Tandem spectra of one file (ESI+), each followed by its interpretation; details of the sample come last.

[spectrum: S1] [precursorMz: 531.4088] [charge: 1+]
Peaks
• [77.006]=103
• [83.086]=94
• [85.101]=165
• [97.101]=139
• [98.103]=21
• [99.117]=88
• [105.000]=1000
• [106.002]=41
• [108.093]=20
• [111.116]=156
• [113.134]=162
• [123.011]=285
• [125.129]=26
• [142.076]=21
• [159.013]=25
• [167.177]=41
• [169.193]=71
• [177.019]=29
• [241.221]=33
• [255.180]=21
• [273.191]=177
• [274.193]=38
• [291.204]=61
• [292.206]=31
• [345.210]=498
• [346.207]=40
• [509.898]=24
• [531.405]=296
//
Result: [M+H]+ of C30H58O5S; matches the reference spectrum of C(CCCCCCC)CCCCOC(=O)CCSCCC(=O)OCCCCCCC(O)CCCCC. Chain isomers are possible. Compound class: Organic acids and derivatives / Carboxylic acids and derivatives. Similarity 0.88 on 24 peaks. tR 518 s.
Annotated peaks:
77.006 C2H5OS+
83.086 C6H11+
85.101 C6H13+
97.101 C7H13+
99.117 C7H15+
105.000 C3H5O2S+
111.116 C8H15+
123.011 C3H7O3S+
345.210 C18H33O4S+
531.405 precursor

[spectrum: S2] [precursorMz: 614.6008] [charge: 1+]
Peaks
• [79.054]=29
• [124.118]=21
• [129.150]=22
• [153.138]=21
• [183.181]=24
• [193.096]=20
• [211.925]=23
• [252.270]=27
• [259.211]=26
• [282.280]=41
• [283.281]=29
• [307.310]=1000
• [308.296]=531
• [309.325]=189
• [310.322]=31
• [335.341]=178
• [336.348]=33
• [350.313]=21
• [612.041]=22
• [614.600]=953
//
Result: Composition C40H76N3O+; not identified further. tR 539 s.
Annotated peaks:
282.280 C18H36NO+
307.310 C20H39N2+
308.296 C20H38NO+
309.325 C20H41N2+
335.341 C22H43N2+
614.600 precursor

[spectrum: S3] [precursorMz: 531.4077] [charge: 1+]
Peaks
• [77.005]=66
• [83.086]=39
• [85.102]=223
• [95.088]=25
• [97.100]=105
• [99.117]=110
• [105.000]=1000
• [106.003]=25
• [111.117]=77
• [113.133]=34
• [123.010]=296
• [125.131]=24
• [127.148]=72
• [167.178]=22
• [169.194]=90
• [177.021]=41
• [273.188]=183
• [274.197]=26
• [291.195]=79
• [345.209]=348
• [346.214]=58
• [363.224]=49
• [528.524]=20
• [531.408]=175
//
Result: C30H58O5S, [M+H]+, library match (level 2). SMILES CCCCCCCCCCCCOC(=O)CCSCCC(=O)OCCCCCCC(O)CCCCC Chain isomers are possible. (Organic acids and derivatives > Carboxylic acids and derivatives). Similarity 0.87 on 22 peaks. tR 516 s.
Annotated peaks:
77.005 C2H5OS+
83.086 C6H11+
85.102 C6H13+
97.100 C7H13+
99.117 C7H15+
105.000 C3H5O2S+
111.117 C8H15+
113.133 C8H17+
123.010 C3H7O3S+
127.148 C9H19+
167.178 C12H23+
177.021 C6H9O4S+
273.188 C15H29O2S+
291.195 C18H27O3+
345.209 C18H33O4S+
531.408 precursor

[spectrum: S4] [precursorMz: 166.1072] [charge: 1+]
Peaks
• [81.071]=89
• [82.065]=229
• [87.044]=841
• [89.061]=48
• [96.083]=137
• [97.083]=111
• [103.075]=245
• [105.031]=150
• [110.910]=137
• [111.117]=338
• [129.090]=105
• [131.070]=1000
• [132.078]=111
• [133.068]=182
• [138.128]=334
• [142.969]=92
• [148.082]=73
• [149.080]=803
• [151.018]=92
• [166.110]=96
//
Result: Composition C6H16NO4+; not identified further. tR 184 s.
Annotated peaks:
87.044 C4H7O2+ (C2H9NO2 lost)
103.075 C5H11O2+ (CH5NO2 lost)
131.070 C6H11O3+ (H2O + NH3 lost)
149.080 C6H13O4+ (NH3 lost)

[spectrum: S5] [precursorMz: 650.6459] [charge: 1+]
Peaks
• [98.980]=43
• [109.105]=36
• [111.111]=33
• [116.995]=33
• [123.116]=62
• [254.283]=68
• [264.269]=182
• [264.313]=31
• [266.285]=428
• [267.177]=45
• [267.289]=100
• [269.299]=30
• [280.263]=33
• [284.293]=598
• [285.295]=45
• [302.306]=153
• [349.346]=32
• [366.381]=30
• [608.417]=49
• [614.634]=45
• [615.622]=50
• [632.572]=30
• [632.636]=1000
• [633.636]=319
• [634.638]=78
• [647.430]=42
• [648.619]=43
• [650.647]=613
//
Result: Composition C42H84NO3+; not identified further. Likely class: Sphingolipids. tR 523 s.
Annotated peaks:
123.116 C9H15+
254.283 C17H36N+
264.269 C18H34N+
266.285 C18H36N+
284.293 C18H38NO+
302.306 C18H40NO2+
632.636 C42H82NO2+ (H2O lost)
650.647 precursor

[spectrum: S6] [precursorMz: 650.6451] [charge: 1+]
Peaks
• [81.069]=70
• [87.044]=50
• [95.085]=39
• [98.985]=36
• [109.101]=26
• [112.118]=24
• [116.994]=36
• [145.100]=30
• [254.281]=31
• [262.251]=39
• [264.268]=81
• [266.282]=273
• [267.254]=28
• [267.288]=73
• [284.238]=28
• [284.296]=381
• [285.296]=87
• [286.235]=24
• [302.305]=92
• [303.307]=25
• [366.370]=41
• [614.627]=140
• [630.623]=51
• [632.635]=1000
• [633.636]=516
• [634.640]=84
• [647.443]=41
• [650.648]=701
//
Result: Ion C42H84NO3+, likely [M+H]+ of C42H83NO3; structure open. Likely class: Sphingolipids. tR 525 s.
Annotated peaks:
81.069 C6H9+
87.044 C4H7O2+
264.268 C18H34N+
266.282 C18H36N+
284.296 C18H38NO+
302.305 C18H40NO2+
632.635 C42H82NO2+ (H2O lost)
650.648 precursor

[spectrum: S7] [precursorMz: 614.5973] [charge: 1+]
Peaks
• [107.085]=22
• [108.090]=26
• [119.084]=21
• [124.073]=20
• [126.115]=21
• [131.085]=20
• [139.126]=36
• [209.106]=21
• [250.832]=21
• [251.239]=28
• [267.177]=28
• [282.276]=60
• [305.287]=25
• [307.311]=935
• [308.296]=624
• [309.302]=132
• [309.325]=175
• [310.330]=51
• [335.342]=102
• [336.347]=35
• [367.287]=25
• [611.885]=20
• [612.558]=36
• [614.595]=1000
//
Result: Composition C40H76N3O+; not identified further. tR 535 s.
Annotated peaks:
307.311 C20H39N2+
308.296 C20H38NO+
309.325 C20H41N2+
335.342 C22H43N2+
614.595 precursor

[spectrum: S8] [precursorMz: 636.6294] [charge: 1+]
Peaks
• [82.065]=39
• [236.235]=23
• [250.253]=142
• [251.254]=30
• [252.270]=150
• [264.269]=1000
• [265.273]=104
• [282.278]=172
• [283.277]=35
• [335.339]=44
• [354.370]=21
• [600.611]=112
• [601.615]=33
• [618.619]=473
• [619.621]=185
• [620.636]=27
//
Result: ceramide; Cer 18:1;O2/23:0; C41H81NO3; [M+H]+. tR 545 s.
Annotated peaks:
250.253 C17H32N+
264.269 C18H34N+
282.278 C18H36NO+
600.611 C41H78NO+ (2 H2O lost)
618.619 C41H80NO2+ (H2O lost)

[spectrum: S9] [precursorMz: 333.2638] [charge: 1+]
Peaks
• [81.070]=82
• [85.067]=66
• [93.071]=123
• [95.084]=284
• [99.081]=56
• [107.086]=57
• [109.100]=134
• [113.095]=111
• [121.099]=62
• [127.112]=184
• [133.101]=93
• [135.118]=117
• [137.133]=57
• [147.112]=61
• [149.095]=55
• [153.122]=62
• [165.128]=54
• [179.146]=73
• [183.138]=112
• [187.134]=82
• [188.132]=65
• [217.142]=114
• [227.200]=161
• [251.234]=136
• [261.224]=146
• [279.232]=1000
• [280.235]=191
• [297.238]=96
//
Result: Ion C18H37O5+, likely [M+H]+ of C18H36O5; structure open. Likely class: Fatty Acyls. tR 203 s.
Annotated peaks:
81.070 C6H9+
93.071 C7H9+
95.084 C7H11+
99.081 C6H11O+
107.086 C8H11+
109.100 C8H13+
113.095 C7H13O+
127.112 C8H15O+
133.101 C10H13+
135.118 C10H15+
137.133 C10H17+
165.128 C11H17O+
183.138 C11H19O2+
227.200 C14H27O2+
279.232 C18H31O2+ (3 H2O lost)
Candidates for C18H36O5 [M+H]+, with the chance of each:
10,11,12-trihydroxyoctadecanoic acid, CCCCCCC(O)C(O)C(O)CCCCCCCCC(=O)O 9%
9,11,12-trihydroxyoctadecanoic acid, CCCCCCC(O)C(O)CC(O)CCCCCCCC(=O)O 4%
9,10,12-trihydroxyoctadecanoic acid, CCCCCCC(O)CC(O)C(O)CCCCCCCC(=O)O 4%
Isophloionolic acid, O=C(O)CCCCCCCC(O)C(O)CCCCCCCCO 3%
none of these 80%

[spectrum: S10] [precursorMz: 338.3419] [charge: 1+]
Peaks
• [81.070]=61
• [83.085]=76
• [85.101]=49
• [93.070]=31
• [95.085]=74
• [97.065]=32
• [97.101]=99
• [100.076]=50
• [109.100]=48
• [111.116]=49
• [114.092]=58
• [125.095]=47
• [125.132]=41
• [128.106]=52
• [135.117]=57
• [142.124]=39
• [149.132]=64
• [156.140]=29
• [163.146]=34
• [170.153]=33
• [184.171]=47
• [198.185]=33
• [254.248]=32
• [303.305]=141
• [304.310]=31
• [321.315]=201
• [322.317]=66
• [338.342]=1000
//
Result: C22H43NO, seen as [M+H]+: FA 22:1 amide. Class: fatty acid amide. tR 448 s.
Annotated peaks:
81.070 C6H9+
83.085 C6H11+
85.101 C6H13+
93.070 C7H9+
95.085 C7H11+
97.065 C6H9O+
97.101 C7H13+
100.076 C5H10NO+
109.100 C8H13+
111.116 C8H15+
114.092 C6H12NO+
125.095 C8H13O+
125.132 C9H17+
128.106 C7H14NO+
135.117 C10H15+
149.132 C11H17+
170.153 C10H20NO+
198.185 C12H24NO+
254.248 C16H32NO+ (C6H12 lost)
303.305 C22H39+ (H2O + NH3 lost)
321.315 C22H41O+ (NH3 lost)
338.342 precursor

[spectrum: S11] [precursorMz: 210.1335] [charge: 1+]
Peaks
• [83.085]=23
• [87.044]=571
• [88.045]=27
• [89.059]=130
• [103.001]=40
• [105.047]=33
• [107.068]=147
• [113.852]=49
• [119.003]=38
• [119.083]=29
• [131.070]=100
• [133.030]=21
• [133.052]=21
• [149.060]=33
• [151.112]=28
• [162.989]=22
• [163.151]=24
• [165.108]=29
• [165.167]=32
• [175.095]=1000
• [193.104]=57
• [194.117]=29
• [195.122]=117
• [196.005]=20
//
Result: Ion C8H20NO5+, likely [M+NH4]+ of C8H16O5; structure open. tR 42 s.
Annotated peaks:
87.044 C4H7O2+
89.059 C4H9O2+
131.070 C6H11O3+ (C2H9NO2 lost)
175.095 C8H15O4+ (H2O + NH3 lost)
Candidates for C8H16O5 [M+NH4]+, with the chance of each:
2-[2-[2-(2-hydroxyethoxy)ethoxy]ethoxy]acetaldehyde, O=CCOCCOCCOCCO 8%
1,4,7,10-tetraoxacyclododecan-2-ol, OC1COCCOCCOCCO1 6%
2-[2-(2-hydroxyethoxy)ethoxy]ethyl acetate, CC(=O)OCCOCCOCCO 5%
none of these 81%

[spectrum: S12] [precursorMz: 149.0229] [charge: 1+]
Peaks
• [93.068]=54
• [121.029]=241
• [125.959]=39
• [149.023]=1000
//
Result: Composition C8H5O3+; not identified further. tR 292 s.
Annotated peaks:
121.029 C7H5O2+ (CO lost)
149.023 precursor

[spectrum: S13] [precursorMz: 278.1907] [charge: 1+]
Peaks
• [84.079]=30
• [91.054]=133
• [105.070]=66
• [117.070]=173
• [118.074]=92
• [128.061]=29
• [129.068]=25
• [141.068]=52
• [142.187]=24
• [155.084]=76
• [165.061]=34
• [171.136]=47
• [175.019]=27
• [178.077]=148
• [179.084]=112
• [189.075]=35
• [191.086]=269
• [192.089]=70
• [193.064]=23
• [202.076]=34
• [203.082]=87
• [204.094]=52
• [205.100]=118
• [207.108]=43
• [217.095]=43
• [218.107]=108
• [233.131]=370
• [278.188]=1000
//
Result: Composition C20H24N+; not identified further. Likely class: Dibenzocycloheptenes. tR 197 s.
Annotated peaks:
91.054 C7H7+
105.070 C8H9+
117.070 C9H9+
178.077 C14H10+•
191.086 C15H11+ (C5H13N lost)
204.094 C16H12+•
205.100 C16H13+ (C4H11N lost)
233.131 C18H17+ (C2H7N lost)
278.188 precursor

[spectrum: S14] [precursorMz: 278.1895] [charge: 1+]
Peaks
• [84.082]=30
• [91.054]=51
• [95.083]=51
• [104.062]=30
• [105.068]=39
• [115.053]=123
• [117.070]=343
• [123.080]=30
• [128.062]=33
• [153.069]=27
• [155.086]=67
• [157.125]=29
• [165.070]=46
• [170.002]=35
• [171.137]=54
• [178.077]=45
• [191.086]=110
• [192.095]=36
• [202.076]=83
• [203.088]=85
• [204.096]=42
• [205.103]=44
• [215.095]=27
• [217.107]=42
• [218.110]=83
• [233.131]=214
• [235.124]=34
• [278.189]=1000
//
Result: Composition C20H24N+; not identified further. Likely class: Dibenzocycloheptenes. tR 198 s.
Annotated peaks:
84.082 C5H10N+
91.054 C7H7+
117.070 C9H9+
153.069 C12H9+
155.086 C12H11+
165.070 C13H9+
178.077 C14H10+•
191.086 C15H11+ (C5H13N lost)
218.110 C17H14+•
233.131 C18H17+ (C2H7N lost)
278.189 precursor

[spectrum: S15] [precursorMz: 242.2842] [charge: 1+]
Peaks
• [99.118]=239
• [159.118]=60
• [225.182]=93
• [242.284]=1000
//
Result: Composition C16H36N+; not identified further. Likely class: Organonitrogen compounds. tR 521 s.
Annotated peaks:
99.118 C7H15+
242.284 precursor

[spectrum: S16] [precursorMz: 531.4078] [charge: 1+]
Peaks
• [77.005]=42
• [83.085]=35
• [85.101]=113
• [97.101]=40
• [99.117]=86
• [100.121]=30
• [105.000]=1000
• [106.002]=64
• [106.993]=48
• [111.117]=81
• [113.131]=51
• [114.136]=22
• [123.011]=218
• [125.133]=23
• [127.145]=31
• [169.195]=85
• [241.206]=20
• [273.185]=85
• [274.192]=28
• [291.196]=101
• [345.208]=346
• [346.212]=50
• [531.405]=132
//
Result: Level 2: C30H58O5S | [M+H]+ | CCCCCCCCCCCCOC(=O)CCSCCC(=O)OCCCCCCC(O)CCCCC The spectrum does not place double bonds or branches. Belongs to Organic acids and derivatives > Carboxylic acids and derivatives. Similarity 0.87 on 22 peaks. tR 519 s.
Annotated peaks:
77.005 C2H5OS+
83.085 C6H11+
85.101 C6H13+
97.101 C7H13+
99.117 C7H15+
105.000 C3H5O2S+
111.117 C8H15+
113.131 C8H17+
123.011 C3H7O3S+
125.133 C9H17+
169.195 C12H25+
273.185 C18H25O2+
291.196 C18H27O3+
345.208 C18H33O4S+
531.405 precursor

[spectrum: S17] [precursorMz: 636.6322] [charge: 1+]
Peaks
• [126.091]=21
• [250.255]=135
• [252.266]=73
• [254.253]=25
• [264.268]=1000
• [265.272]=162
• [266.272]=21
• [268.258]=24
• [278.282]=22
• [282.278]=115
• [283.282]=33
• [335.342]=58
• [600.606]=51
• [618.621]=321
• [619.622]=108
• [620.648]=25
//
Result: Head-group and chain ions give ceramide: Cer 18:1;O2/23:0, C41H81NO3, [M+H]+. Double-bond positions are not determined. tR 544 s.
Annotated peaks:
264.268 C18H34N+
282.278 C18H36NO+
600.606 C41H78NO+ (2 H2O lost)
618.621 C41H80NO2+ (H2O lost)

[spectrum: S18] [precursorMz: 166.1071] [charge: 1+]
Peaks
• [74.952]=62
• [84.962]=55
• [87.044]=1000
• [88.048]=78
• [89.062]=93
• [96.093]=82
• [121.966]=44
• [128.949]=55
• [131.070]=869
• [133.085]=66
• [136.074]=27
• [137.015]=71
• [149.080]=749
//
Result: Ion C6H16NO4+, likely [M+NH4]+ of C6H12O4; structure open. tR 72 s.
Annotated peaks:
87.044 C4H7O2+ (C2H9NO2 lost)
131.070 C6H11O3+ (H2O + NH3 lost)
149.080 C6H13O4+ (NH3 lost)
Candidates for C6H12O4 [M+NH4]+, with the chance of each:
2-[2-(2-hydroxyethoxy)ethoxy]acetaldehyde, O=CCOCCOCCO 40%
C=C(OCCO)OCCO (in silico) 5%
2-(2-hydroxyethoxy)ethyl acetate, CC(=O)OCCOCCO 3%
none of these 52%

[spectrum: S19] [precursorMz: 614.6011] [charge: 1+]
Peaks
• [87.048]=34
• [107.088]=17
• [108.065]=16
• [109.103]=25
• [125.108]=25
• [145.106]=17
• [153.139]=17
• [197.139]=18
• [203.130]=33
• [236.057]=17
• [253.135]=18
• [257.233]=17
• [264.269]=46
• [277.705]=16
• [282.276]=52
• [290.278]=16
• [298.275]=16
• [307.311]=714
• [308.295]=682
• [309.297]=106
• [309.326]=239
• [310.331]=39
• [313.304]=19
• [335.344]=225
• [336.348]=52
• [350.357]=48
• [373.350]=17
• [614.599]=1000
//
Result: Composition C40H76N3O+; not identified further. tR 541 s.
Annotated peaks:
264.269 C18H34N+
307.311 C20H39N2+
308.295 C20H38NO+
309.326 C20H41N2+

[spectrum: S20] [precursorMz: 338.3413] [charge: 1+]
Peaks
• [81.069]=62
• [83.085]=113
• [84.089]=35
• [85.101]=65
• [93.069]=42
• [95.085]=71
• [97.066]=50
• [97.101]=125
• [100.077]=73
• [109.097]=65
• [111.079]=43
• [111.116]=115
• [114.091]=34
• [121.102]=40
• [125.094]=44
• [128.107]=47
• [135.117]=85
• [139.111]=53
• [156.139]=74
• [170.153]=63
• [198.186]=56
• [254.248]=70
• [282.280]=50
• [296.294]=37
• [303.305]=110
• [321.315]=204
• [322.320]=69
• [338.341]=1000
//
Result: Ion C22H44NO+, likely [M+H]+ of C22H43NO; structure open. Likely class: Fatty Acyls. tR 450 s.
Annotated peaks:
81.069 C6H9+
83.085 C6H11+
85.101 C6H13+
95.085 C7H11+
97.101 C7H13+
100.077 C5H10NO+
111.116 C8H15+
114.091 C6H12NO+
121.102 C9H13+
128.107 C7H14NO+
135.117 C10H15+
139.111 C9H15O+
156.139 C9H18NO+
170.153 C10H20NO+
198.186 C12H24NO+
254.248 C16H32NO+ (C6H12 lost)
282.280 C18H36NO+ (C4H8 lost)
296.294 C19H38NO+ (C3H6 lost)
303.305 C22H39+ (H2O + NH3 lost)
321.315 C22H41O+ (NH3 lost)
338.341 precursor

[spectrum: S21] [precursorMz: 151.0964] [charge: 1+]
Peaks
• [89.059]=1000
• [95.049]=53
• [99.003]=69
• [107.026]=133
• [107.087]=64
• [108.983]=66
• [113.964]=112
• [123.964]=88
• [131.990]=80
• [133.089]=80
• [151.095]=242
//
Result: Ion C6H15O4+, likely [M+H]+ of C6H14O4; structure open. Likely class: Organooxygen compounds. tR 165 s.
Annotated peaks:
89.059 C4H9O2+ (C2H6O2 lost)
151.095 precursor
Candidates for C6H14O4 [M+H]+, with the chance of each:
Triethylene glycol, OCCOCCOCCO 49%
1,2-bis(methoxymethoxy)ethane, COCOCCOCOC 4%
none of these 47%

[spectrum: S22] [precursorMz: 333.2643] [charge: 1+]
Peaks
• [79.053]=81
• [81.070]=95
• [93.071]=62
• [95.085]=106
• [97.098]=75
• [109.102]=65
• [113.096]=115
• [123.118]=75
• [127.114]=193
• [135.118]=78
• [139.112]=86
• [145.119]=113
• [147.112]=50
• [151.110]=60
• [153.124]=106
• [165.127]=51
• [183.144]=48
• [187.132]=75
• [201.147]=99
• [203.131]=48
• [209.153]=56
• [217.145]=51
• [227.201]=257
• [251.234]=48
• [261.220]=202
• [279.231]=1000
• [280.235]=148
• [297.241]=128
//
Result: Ion C18H37O5+, likely [M+H]+ of C18H36O5; structure open. Likely class: Fatty Acyls. tR 204 s.
Annotated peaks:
79.053 C6H7+
81.070 C6H9+
95.085 C7H11+
109.102 C8H13+
113.096 C7H13O+
135.118 C10H15+
139.112 C9H15O+
165.127 C11H17O+
187.132 C10H19O3+
227.201 C14H27O2+
261.220 C18H29O+ (H8O4 lost)
279.231 C18H31O2+ (3 H2O lost)
297.241 C18H33O3+ (2 H2O lost)
Candidates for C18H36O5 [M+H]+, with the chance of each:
10,11,12-trihydroxyoctadecanoic acid, CCCCCCC(O)C(O)C(O)CCCCCCCCC(=O)O 9%
9,11,12-trihydroxyoctadecanoic acid, CCCCCCC(O)C(O)CC(O)CCCCCCCC(=O)O 4%
9,10,12-trihydroxyoctadecanoic acid, CCCCCCC(O)CC(O)C(O)CCCCCCCC(=O)O 4%
Isophloionolic acid, O=C(O)CCCCCCCC(O)C(O)CCCCCCCCO 3%
none of these 80%

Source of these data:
Acquired on: maXis
Method: RP C18 LC-MS/MS positive, maXis qTOF
Run type: blank
Title: AMG 500 antibiotics 09222016
MassIVE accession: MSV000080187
